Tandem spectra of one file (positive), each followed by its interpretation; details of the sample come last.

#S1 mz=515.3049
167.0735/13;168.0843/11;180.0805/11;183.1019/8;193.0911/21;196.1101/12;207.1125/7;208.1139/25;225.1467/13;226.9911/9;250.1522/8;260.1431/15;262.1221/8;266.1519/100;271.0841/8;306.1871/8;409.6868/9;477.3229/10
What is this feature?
Unknown. Elutes at 9.9 min.

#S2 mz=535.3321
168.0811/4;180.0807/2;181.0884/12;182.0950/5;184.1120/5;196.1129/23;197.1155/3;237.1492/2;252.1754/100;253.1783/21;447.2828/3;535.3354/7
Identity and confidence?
No annotation. Elutes at 9.9 min.

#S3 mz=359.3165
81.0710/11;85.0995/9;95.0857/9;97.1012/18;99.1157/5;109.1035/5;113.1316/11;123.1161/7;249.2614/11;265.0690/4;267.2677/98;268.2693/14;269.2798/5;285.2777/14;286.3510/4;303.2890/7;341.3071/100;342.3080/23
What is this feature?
Ion formula C21H43O4+; adduct and structure open. Class: Glycerolipids. (p = 1.00). Elutes at 10.4 min.
Annotated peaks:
341.3071 = C21H41O3+ (loss of H2O)
303.2890 = C18H39O3+ (loss of C3H4O)
285.2777 = C18H37O2+ (loss of C3H6O2)
267.2677 = C18H35O+ (loss of C3H8O3)
123.1161 = C9H15+
113.1316 = C8H17+
99.1157 = C7H15+
97.1012 = C7H13+
95.0857 = C7H11+
81.0710 = C6H9+

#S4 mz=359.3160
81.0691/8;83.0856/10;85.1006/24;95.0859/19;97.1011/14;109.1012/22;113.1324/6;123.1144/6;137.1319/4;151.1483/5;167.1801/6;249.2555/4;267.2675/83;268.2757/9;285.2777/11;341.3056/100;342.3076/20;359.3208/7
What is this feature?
Ion formula C21H43O4+; adduct and structure open. Class: Glycerolipids. (p = 1.00). Elutes at 10.4 min.
Annotated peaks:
341.3056 = C21H41O3+ (loss of H2O)
285.2777 = C18H37O2+ (loss of C3H6O2)
267.2675 = C18H35O+ (loss of C3H8O3)
167.1801 = C12H23+
151.1483 = C11H19+
137.1319 = C10H17+
113.1324 = C8H17+
109.1012 = C8H13+
97.1011 = C7H13+
95.0859 = C7H11+
85.1006 = C6H13+
83.0856 = C6H11+
81.0691 = C6H9+

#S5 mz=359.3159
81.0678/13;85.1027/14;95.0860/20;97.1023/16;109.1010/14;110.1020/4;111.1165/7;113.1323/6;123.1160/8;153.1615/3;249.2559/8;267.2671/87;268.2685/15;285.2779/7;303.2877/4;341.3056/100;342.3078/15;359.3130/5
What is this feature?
Ion formula C21H43O4+; adduct and structure open. Class: Glycerolipids. (p = 1.00). Elutes at 10.4 min.
Annotated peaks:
359.3130 = C21H43O4+ precursor
341.3056 = C21H41O3+ (loss of H2O)
285.2779 = C18H37O2+ (loss of C3H6O2)
267.2671 = C18H35O+ (loss of C3H8O3)
249.2559 = C18H33+
123.1160 = C9H15+
113.1323 = C8H17+
111.1165 = C8H15+
109.1010 = C8H13+
97.1023 = C7H13+
95.0860 = C7H11+
85.1027 = C6H13+

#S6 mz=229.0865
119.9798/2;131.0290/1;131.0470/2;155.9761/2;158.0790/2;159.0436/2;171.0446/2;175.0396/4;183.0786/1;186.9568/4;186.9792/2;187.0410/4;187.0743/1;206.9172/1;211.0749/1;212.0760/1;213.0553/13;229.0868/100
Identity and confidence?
Ion formula C14H13O3+; adduct and structure open. (p = 0.99). Elutes at 10.5 min.
Chance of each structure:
Seselin, CC1(C)C=Cc2c(ccc3ccc(=O)oc23)O1 as [M+H]+, p=0.16
Marmesin, CC(C)(O)C1Cc2cc3ccc(=O)oc3cc2O1 as [M+H-H2O]+, p=0.13
none of these, p=0.71
Annotated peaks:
229.0868 = C14H13O3+ precursor
213.0553 = C13H9O3+ (loss of CH4)
211.0749 = C14H11O2+ (loss of H2O)
187.0743 = C12H11O2+ (loss of C2H2O)
175.0396 = C10H7O3+ (loss of C4H6)
171.0446 = C11H7O2+ (loss of C3H6O)
159.0436 = C10H7O2+ (loss of C4H6O)

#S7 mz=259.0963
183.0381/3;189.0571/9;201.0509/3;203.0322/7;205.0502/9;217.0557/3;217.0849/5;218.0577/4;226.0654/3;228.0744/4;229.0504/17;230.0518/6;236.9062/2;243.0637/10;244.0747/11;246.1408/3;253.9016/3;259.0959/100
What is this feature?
Ion formula C15H15O4+; adduct and structure open. (p = 0.98). Elutes at 10.9 min.
Annotated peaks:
259.0959 = C15H15O4+ precursor
243.0637 = C14H11O4+ (loss of CH4)
229.0504 = C13H9O4+ (loss of C2H6)
217.0849 = C13H13O3+ (loss of C2H2O)
205.0502 = C11H9O4+ (loss of C4H6)
203.0322 = C11H7O4+ (loss of C4H8)

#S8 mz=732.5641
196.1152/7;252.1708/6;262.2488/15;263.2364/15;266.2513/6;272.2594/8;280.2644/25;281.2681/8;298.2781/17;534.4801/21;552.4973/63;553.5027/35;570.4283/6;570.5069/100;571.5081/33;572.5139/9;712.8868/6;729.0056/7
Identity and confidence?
C40H78NO10+; most likely C40H77NO10 as [M+H]+. No structure assigned. Class: Sphingolipids. (p = 0.93). Elutes at 11.2 min.
Annotated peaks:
570.5069 = C34H68NO5+
553.5027 = C38H65O2+
552.4973 = C34H66NO4+
280.2644 = C18H34NO+
272.2594 = C16H34NO2+
263.2364 = C18H31O+

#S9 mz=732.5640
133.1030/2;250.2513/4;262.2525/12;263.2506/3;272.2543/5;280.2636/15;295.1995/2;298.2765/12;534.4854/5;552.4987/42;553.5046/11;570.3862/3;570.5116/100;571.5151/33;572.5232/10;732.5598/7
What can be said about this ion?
C40H78NO10+; most likely C40H77NO10 as [M+H]+. No structure assigned. Class: Sphingolipids. (p = 0.96). Elutes at 11.3 min.
Annotated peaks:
732.5598 = C40H78NO10+ precursor
572.5232 = C34H70NO5+
570.5116 = C34H68NO5+
552.4987 = C34H66NO4+
534.4854 = C34H64NO3+
298.2765 = C18H36NO2+
280.2636 = C18H34NO+
262.2525 = C18H32N+
250.2513 = C17H32N+

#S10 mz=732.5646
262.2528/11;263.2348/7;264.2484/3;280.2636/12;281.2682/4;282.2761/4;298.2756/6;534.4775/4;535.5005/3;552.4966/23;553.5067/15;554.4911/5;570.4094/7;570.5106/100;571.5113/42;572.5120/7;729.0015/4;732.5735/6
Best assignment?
C40H78NO10+; most likely C40H77NO10 as [M+H]+. No structure assigned. Class: Sphingolipids. (p = 0.96). Elutes at 11.3 min.
Annotated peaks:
570.5106 = C34H68NO5+
554.4911 = C37H64NO2+
552.4966 = C34H66NO4+
534.4775 = C30H64NO6+
298.2756 = C18H36NO2+
280.2636 = C18H34NO+
263.2348 = C18H31O+
262.2528 = C18H32N+

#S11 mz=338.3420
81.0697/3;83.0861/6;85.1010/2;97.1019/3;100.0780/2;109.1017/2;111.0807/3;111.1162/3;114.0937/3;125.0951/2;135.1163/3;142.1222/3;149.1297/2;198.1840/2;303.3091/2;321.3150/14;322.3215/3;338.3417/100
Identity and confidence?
C22H44NO+; most likely C22H43NO as [M+H]+. No structure assigned. Class: Fatty Acyls. (p = 0.95). Elutes at 11.3 min.
Annotated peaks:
338.3417 = C22H44NO+ precursor
321.3150 = C22H41O+ (loss of NH3)
198.1840 = C12H24NO+
142.1222 = C8H16NO+
135.1163 = C10H15+
125.0951 = C8H13O+
111.1162 = C8H15+
111.0807 = C7H11O+
109.1017 = C8H13+
97.1019 = C7H13+
85.1010 = C6H13+
83.0861 = C6H11+
81.0697 = C6H9+

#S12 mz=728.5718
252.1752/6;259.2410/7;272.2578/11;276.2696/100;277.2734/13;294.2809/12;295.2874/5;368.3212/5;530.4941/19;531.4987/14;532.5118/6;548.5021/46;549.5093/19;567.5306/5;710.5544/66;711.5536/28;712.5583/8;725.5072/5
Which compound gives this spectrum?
Lipid HexCer 35:2;O3 (C41H77NO9, [M+H]+); chains and positions are not fixed. (p = 0.95). Elutes at 12.0 min.
Annotated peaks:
710.5544 = C41H76NO8+ (loss of H2O)
567.5306 = C36H71O4+
548.5021 = C35H66NO3+
532.5118 = C35H66NO2+
531.4987 = C32H67O5+
530.4941 = C35H64NO2+
294.2809 = C19H36NO+
276.2696 = C19H34N+
272.2578 = C16H34NO2+
259.2410 = C19H31+
252.1752 = C18H22N+

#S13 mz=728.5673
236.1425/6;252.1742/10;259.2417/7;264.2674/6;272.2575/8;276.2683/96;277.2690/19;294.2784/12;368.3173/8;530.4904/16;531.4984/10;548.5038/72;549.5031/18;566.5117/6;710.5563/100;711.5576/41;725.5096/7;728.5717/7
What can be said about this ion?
Lipid HexCer 35:2;O3 (C41H77NO9, [M+H]+); chains and positions are not fixed. (p = 0.95). Elutes at 12.0 min.
Annotated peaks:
728.5717 = C41H78NO9+ precursor
710.5563 = C41H76NO8+ (loss of H2O)
566.5117 = C35H68NO4+
549.5031 = C39H65O+
548.5038 = C35H66NO3+
531.4984 = C32H67O5+
368.3173 = C22H42NO3+
294.2784 = C19H36NO+
276.2683 = C19H34N+
272.2575 = C16H34NO2+
264.2674 = C18H34N+
259.2417 = C19H31+
252.1742 = C18H22N+
236.1425 = C17H18N+

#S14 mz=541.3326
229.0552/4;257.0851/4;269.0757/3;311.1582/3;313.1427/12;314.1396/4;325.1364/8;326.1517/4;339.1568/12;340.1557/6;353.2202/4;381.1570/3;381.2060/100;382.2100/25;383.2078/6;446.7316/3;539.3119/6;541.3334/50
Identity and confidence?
No annotation. Elutes at 12.5 min.

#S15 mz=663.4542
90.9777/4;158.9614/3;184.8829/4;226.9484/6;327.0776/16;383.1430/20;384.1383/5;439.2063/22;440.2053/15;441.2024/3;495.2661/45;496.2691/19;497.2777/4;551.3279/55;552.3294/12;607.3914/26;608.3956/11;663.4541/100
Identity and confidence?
[M+H]+ of Tris(2,4-di-tert-butylphenyl)phosphate (C42H63O4P); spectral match. CC(C)(C)c1ccc(OP(=O)(Oc2ccc(C(C)(C)C)cc2C(C)(C)C)Oc2ccc(C(C)(C)C)cc2C(C)(C)C)c(C(C)(C)C)c1. Belongs to Organic phosphoric acids and derivatives. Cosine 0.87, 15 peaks. Elutes at 14.3 min.
Annotated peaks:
663.4541 = C42H64O4P+ precursor
607.3914 = C38H56O4P+ (loss of C4H8)
551.3279 = C34H48O4P+
497.2777 = C30H42O4P+
495.2661 = C30H40O4P+
439.2063 = C26H32O4P+
383.1430 = C22H24O4P+
327.0776 = C18H16O4P+

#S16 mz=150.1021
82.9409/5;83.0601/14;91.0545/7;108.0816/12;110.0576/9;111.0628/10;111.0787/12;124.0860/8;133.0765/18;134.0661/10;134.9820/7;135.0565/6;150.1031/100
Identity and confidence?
C8H12N3+; most likely C8H11N3 as [M+H]+. No structure assigned. (p = 0.90). Elutes at 14.6 min.
Chance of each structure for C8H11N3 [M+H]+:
Cyprodinil-TP CGA 249287, Cc1cc(C2CC2)nc(N)n1, p=0.14
2-(4-methylphenyl)guanidine, Cc1ccc(N=C(N)N)cc1, p=0.09
none of these, p=0.77
Annotated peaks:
150.1031 = C8H12N3+ precursor
133.0765 = C8H9N2+ (loss of NH3)
124.0860 = C6H10N3+ (loss of C2H2)
108.0816 = C7H10N+ (loss of CH2N2)
91.0545 = C7H7+ (loss of CH5N3)
83.0601 = C4H7N2+ (loss of C4H5N)

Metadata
Sample origin: Citrus sinensis
MS platform: maXis 4G
Preparation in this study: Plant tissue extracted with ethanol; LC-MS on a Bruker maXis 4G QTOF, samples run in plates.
Sample metadata: genotype: rootstock: Swingle; hlb disease rating: 1; strain: Hamlin; material: Roots; health: Survivor
Title: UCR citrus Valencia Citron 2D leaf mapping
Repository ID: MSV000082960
